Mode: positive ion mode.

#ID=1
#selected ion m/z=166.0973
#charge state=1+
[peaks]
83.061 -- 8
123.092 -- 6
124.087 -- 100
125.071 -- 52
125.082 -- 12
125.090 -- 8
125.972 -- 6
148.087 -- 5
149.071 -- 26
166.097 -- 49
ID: Composition C8H12N3O+; not identified further. Observed at 8.2 min.
Annotated peaks: 83.061 C4H7N2+ (loss of C4H5NO) | 123.092 C7H11N2+ (loss of HNCO) | 124.087 C6H10N3+ (loss of C2H2O) | 125.071 C6H9N2O+ (loss of C2H3N) | 148.087 C8H10N3+ (loss of H2O) | 149.071 C8H9N2O+ (loss of NH3) | 166.097 C8H12N3O+ (precursor)

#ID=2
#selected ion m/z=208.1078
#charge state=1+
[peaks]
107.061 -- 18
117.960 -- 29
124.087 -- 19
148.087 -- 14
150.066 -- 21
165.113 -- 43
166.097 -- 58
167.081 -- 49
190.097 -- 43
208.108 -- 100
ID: Composition C10H14N3O2+; not identified further. Observed at 8.3 min.
Annotated peaks: 107.061 C6H7N2+ (loss of C4H7NO2) | 124.087 C6H10N3+ (loss of C4H4O2) | 148.087 C8H10N3+ (loss of C2H4O2) | 150.066 C7H8N3O+ (loss of C3H6O) | 166.097 C8H12N3O+ (loss of C2H2O) | 167.081 C8H11N2O2+ (loss of C2H3N) | 190.097 C10H12N3O+ (loss of H2O) | 208.108 C10H14N3O2+ (precursor)

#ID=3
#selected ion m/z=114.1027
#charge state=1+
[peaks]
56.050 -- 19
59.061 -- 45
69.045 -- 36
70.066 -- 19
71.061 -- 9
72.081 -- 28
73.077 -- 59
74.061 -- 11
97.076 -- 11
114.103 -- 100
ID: Composition C5H12N3+; not identified further. Observed at 8.3 min.
Annotated peaks: 56.050 C3H6N+ (loss of C2H6N2) | 59.061 C2H7N2+ (loss of C3H5N) | 69.045 C3H5N2+ (loss of C2H7N) | 70.066 C4H8N+ (loss of CH4N2) | 71.061 C3H7N2+ (loss of C2H5N) | 72.081 C4H10N+ (loss of CH2N2) | 73.077 C3H9N2+ (loss of C2H3N) | 97.076 C5H9N2+ (loss of NH3) | 114.103 C5H12N3+ (precursor)

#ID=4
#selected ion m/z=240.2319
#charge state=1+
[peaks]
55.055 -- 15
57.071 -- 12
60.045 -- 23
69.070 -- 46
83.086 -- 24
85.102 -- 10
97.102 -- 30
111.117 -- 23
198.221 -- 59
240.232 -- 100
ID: Composition C15H30NO+; not identified further. Observed at 8.3 min.
Annotated peaks: 55.055 C4H7+ (loss of C11H23NO) | 57.071 C4H9+ (loss of C11H21NO) | 60.045 C2H6NO+ (loss of C13H24) | 69.070 C5H9+ (loss of C10H21NO) | 83.086 C6H11+ (loss of C9H19NO) | 85.102 C6H13+ (loss of C9H17NO) | 97.102 C7H13+ (loss of C8H17NO) | 111.117 C8H15+ (loss of C7H15NO) | 198.221 C13H28N+ (loss of C2H2O) | 240.232 C15H30NO+ (precursor)

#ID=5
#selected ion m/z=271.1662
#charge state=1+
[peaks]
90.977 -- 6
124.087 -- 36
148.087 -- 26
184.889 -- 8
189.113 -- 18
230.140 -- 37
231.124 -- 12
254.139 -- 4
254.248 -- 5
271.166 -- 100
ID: Composition C14H19N6+; not identified further. Another ion of the same compound would help confirm this. Observed at 8.3 min.
Annotated peaks: 124.087 C6H10N3+ (loss of C8H9N3) | 148.087 C8H10N3+ (loss of C6H9N3) | 189.113 C10H13N4+ (loss of C4H6N2) | 230.140 C12H16N5+ (loss of C2H3N) | 254.139 C14H16N5+ (loss of NH3) | 271.166 C14H19N6+ (precursor)

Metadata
MS platform: Q Exactive
Sample metadata: run type: pooled QC
Title: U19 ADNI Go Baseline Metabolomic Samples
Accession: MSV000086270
